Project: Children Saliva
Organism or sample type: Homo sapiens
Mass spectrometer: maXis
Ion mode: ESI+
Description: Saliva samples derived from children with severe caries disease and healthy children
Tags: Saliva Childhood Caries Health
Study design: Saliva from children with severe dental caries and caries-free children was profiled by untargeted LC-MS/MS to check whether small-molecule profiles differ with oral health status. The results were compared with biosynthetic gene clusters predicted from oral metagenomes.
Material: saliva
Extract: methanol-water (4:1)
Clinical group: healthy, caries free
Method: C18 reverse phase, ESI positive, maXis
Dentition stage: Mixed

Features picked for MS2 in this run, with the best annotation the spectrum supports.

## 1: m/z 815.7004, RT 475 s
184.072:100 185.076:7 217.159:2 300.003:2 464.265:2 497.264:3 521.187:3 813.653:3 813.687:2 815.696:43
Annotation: Lipid: SM 42:1;O2 (C47H95N2O6P, [M+H]+).

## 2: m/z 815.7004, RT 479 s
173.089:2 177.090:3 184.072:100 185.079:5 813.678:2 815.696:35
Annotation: sphingomyelin; SM 42:1;O2; C47H95N2O6P; [M+H]+.

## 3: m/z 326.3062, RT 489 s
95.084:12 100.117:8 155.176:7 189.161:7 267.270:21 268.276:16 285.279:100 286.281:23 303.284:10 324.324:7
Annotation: Ion formula C20H40NO2+; adduct and structure open. (p = 0.99)

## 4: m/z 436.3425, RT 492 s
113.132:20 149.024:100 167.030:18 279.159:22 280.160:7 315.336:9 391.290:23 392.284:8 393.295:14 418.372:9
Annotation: Ion formula C26H46NO4+; adduct and structure open. (p = 0.92).
Chance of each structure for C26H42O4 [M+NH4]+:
  Dinonyl phthalate, CCCCCCCCCOC(=O)c1ccccc1C(=O)OCCCCCCCCC, p=0.13
  Octyl decyl phthalate, CCCCCCCCCCOC(=O)c1ccccc1C(=O)OCCCCCCCC, p=0.08
  none of these, p=0.79

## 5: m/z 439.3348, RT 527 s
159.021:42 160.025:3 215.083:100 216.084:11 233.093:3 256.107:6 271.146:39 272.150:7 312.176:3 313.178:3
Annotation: Fragments: 271.146 C14H24O3P+, 215.083 C10H16O3P+, 159.021 C6H8O3P+. C26H48O3P+; most likely C26H47O3P as [M+H]+. No structure assigned. (p = 0.98).
Chance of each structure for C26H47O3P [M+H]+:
  (2,4-ditert-butylphenyl) dodecyl hydrogen phosphite, CCCCCCCCCCCCOP(O)Oc1ccc(C(C)(C)C)cc1C(C)(C)C, p=0.46
  [dodecoxy(octoxy)phosphoryl]benzene, CCCCCCCCCCCCOP(=O)(OCCCCCCCC)c1ccccc1, p=0.04
  none of these, p=0.50

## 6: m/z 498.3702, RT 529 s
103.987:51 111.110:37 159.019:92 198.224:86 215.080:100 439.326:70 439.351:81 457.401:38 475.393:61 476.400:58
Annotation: No annotation.

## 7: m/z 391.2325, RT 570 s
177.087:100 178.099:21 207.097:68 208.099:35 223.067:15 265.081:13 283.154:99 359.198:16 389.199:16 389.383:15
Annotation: Peaks explained: 223.067 C5H11N4O6+, 207.097 C7H15N2O5+. Hexa(methoxymethyl)melamine, COCN(COC)c1nc(N(COC)COC)nc(N(COC)COC)n1 or a close isomer (C15H30N6O6, [M+H]+). (p = 0.91).
Chance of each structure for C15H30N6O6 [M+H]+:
  Hexa(methoxymethyl)melamine, COCN(COC)c1nc(N(COC)COC)nc(N(COC)COC)n1, p=0.46
  none of these, p=0.54

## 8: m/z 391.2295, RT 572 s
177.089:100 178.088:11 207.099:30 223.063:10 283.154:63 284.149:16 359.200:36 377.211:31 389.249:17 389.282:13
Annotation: Fragment formulas: 207.099 C8H11N6O+, 177.089 C7H9N6+. Hexa(methoxymethyl)melamine, COCN(COC)c1nc(N(COC)COC)nc(N(COC)COC)n1 or a close isomer (C15H30N6O6, [M+H]+). Class: Organonitrogen compounds. (p = 0.91).
Chance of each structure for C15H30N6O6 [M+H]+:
  Hexa(methoxymethyl)melamine, COCN(COC)c1nc(N(COC)COC)nc(N(COC)COC)n1, p=0.46
  none of these, p=0.54
